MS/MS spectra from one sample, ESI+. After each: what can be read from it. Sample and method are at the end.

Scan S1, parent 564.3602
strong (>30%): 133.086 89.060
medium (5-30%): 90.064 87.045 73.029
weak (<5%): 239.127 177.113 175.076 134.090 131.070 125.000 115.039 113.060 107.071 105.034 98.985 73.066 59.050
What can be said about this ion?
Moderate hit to dodecaethylene glycol, OCCOCCOCCOCCOCCOCCOCCOCCOCCOCCOCCOCCO; C24H50O13 as [M+NH4]+. The formula is firmer than the structure. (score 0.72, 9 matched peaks). RT 3.3 min.
Fragment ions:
- m/z 177.113 C8H17O4+
- m/z 131.070 C6H11O3+
- m/z 89.060 C4H9O2+
- m/z 87.045 C4H7O2+
- m/z 73.066 C4H9O+

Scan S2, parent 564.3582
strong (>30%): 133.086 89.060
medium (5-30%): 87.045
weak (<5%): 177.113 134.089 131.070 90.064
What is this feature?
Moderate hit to dodecaethylene glycol, OCCOCCOCCOCCOCCOCCOCCOCCOCCOCCOCCOCCO; C24H50O13 as [M+NH4]+. The formula is firmer than the structure. RT 3.5 min.
Fragment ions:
- m/z 177.113 C8H17O4+
- m/z 131.070 C6H11O3+
- m/z 89.060 C4H9O2+
- m/z 87.045 C4H7O2+

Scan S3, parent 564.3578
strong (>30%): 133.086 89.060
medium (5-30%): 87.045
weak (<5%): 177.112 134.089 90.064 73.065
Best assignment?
C24H50O13, [M+NH4]+: dodecaethylene glycol or an isomer (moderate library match). OCCOCCOCCOCCOCCOCCOCCOCCOCCOCCOCCOCCO. RT 3.6 min.
Fragment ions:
- m/z 177.112 C8H17O4+
- m/z 89.060 C4H9O2+
- m/z 87.045 C4H7O2+
- m/z 73.065 C4H9O+

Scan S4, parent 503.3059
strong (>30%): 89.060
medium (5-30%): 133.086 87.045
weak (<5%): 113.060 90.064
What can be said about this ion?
Level 2: undecaethylene glycol | C22H46O12 | [M+H]+ | O(CCOCCOCCOCCOCCO)CCOCCOCCOCCOCCOCCO. RT 3.8 min.
Fragment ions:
- m/z 89.060 C4H9O2+ (*CCOCCO)
- m/z 87.045 C4H7O2+

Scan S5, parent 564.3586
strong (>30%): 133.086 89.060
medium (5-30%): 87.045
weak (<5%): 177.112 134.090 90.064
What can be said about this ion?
Level 3: C24H50O13 | [M+NH4]+ | dodecaethylene glycol or isomer | C(COCCOCCOCCOCCOCCOCCOCCOCCOCCO)OCCOCCO. RT 4.0 min.
Fragment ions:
- m/z 177.112 C8H17O4+
- m/z 89.060 C4H9O2+
- m/z 87.045 C4H7O2+

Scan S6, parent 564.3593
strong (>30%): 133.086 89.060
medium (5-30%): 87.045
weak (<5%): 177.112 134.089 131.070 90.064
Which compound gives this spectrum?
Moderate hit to dodecaethylene glycol, OCCOCCOCCOCCOCCOCCOCCOCCOCCOCCOCCOCCO; C24H50O13 as [M+NH4]+. The formula is firmer than the structure. RT 4.4 min.
Fragment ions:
- m/z 177.112 C8H17O4+
- m/z 131.070 C6H11O3+
- m/z 89.060 C4H9O2+
- m/z 87.045 C4H7O2+

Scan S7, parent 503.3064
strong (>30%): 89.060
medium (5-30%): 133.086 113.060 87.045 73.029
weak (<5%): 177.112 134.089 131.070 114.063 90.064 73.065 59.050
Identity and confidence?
[M+H]+ of C22H46O12. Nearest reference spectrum undecaethylene glycol, OCCOCCOCCOCCOCCOCCOCCOCCOCCOCCOCCO; the fit is partial, so an isomer is as likely. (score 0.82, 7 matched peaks). RT 4.5 min.
Fragment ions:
- m/z 177.112 C8H17O4+
- m/z 131.070 C6H11O3+
- m/z 89.060 C4H9O2+
- m/z 87.045 C4H7O2+

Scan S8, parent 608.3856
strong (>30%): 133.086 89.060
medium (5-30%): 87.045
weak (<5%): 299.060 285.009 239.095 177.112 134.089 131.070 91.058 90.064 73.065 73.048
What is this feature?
Tentative: HO-PEG13-OH (C26H54O14, [M+NH4]+), OCCOCCOCCOCCOCCOCCOCCOCCOCCOCCOCCOCCOCCO, or a close isomer. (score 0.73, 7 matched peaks). RT 4.6 min.
Fragment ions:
- m/z 177.112 C8H17O4+
- m/z 89.060 C4H9O2+
- m/z 87.045 C4H7O2+
- m/z 73.065 C4H9O+

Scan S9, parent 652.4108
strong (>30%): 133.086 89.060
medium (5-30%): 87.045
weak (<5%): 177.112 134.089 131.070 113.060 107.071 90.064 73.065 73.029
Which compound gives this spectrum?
Level 3: C28H58O15 | [M+NH4]+ | HO-PEG14-OH or isomer | OCCOCCOCCOCCOCCOCCOCCOCCOCCOCCOCCOCCOCCOCCO. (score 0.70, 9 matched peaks). RT 4.6 min.
Fragment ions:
- m/z 177.112 C8H17O4+
- m/z 131.070 C6H11O3+
- m/z 89.060 C4H9O2+
- m/z 87.045 C4H7O2+
- m/z 73.065 C4H9O+

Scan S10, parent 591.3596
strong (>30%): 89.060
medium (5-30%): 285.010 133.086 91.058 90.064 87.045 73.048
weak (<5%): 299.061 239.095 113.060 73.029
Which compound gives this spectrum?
C26H54O14, [M+H]+: HO-PEG13-OH or an isomer (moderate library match). OCCOCCOCCOCCOCCOCCOCCOCCOCCOCCOCCOCCOCCO. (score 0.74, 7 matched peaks). RT 4.7 min.
Fragment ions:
- m/z 89.060 C4H9O2+
- m/z 87.045 C4H7O2+

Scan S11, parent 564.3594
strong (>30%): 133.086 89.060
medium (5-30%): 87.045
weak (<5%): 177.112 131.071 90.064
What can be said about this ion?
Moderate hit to dodecaethylene glycol, OCCOCCOCCOCCOCCOCCOCCOCCOCCOCCOCCOCCO; C24H50O13 as [M+NH4]+. The formula is firmer than the structure. RT 4.7 min.
Fragment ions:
- m/z 177.112 C8H17O4+
- m/z 131.071 C6H11O3+
- m/z 89.060 C4H9O2+
- m/z 87.045 C4H7O2+

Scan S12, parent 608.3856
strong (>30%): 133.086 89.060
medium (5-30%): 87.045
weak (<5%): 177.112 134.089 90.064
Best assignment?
Formula C26H54O14, ion [M+NH4]+. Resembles HO-PEG13-OH (OCCOCCOCCOCCOCCOCCOCCOCCOCCOCCOCCOCCOCCO) but not peak for peak; possibly an isomer. RT 4.8 min.
Fragment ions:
- m/z 177.112 C8H17O4+
- m/z 89.060 C4H9O2+
- m/z 87.045 C4H7O2+

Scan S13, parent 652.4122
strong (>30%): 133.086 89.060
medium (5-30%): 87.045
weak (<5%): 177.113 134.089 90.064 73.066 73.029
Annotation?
Tentative: HO-PEG14-OH (C28H58O15, [M+NH4]+), OCCOCCOCCOCCOCCOCCOCCOCCOCCOCCOCCOCCOCCOCCO, or a close isomer. RT 4.8 min.
Fragment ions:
- m/z 177.113 C8H17O4+
- m/z 89.060 C4H9O2+
- m/z 87.045 C4H7O2+
- m/z 73.066 C4H9O+

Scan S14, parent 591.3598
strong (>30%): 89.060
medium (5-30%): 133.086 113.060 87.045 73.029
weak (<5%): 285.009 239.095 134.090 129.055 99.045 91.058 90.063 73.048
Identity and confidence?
Tentative: HO-PEG13-OH (C26H54O14, [M+H]+), OCCOCCOCCOCCOCCOCCOCCOCCOCCOCCOCCOCCOCCO, or a close isomer. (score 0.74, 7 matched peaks). RT 4.9 min.
Fragment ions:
- m/z 89.060 C4H9O2+
- m/z 87.045 C4H7O2+

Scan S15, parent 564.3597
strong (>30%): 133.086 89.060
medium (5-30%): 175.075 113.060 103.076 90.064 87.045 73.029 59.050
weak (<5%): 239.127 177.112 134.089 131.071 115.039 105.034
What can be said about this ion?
Formula C24H50O13, ion [M+NH4]+. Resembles dodecaethylene glycol (OCCOCCOCCOCCOCCOCCOCCOCCOCCOCCOCCOCCO) but not peak for peak; possibly an isomer. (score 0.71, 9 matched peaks). RT 4.9 min.
Fragment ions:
- m/z 177.112 C8H17O4+
- m/z 131.071 C6H11O3+
- m/z 89.060 C4H9O2+
- m/z 87.045 C4H7O2+

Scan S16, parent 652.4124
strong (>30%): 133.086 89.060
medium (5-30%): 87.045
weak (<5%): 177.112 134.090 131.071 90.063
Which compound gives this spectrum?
C28H58O15, [M+NH4]+: HO-PEG14-OH or an isomer (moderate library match). OCCOCCOCCOCCOCCOCCOCCOCCOCCOCCOCCOCCOCCOCCO. RT 5.0 min.
Fragment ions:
- m/z 131.071 C6H11O3+
- m/z 89.060 C4H9O2+
- m/z 87.045 C4H7O2+

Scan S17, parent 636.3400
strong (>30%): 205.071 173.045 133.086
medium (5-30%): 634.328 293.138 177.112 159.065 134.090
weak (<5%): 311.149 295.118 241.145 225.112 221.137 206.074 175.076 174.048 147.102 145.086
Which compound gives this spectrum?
No annotation. RT 5.8 min.

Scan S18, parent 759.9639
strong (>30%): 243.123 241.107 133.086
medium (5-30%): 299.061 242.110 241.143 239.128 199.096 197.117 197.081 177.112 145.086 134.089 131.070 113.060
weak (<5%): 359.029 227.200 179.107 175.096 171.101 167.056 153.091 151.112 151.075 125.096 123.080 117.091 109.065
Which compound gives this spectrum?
Unassigned. RT 6.4 min.

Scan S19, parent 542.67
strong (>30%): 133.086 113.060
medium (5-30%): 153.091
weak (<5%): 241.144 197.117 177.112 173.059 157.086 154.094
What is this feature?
Unknown. RT 6.5 min.

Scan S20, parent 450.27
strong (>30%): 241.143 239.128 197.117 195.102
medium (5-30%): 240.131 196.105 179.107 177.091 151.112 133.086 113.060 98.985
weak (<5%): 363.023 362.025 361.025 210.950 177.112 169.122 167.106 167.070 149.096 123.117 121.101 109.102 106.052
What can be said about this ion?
No confident match or formula. RT 7.9 min.

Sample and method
Organism: Theonella swinhoei
Instrument: Q Exactive
Study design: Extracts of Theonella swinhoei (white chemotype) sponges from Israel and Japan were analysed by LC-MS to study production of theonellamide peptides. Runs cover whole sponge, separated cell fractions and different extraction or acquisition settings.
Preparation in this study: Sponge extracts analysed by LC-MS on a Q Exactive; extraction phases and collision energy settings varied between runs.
Study: Theonella swinhoei (white chemotype)
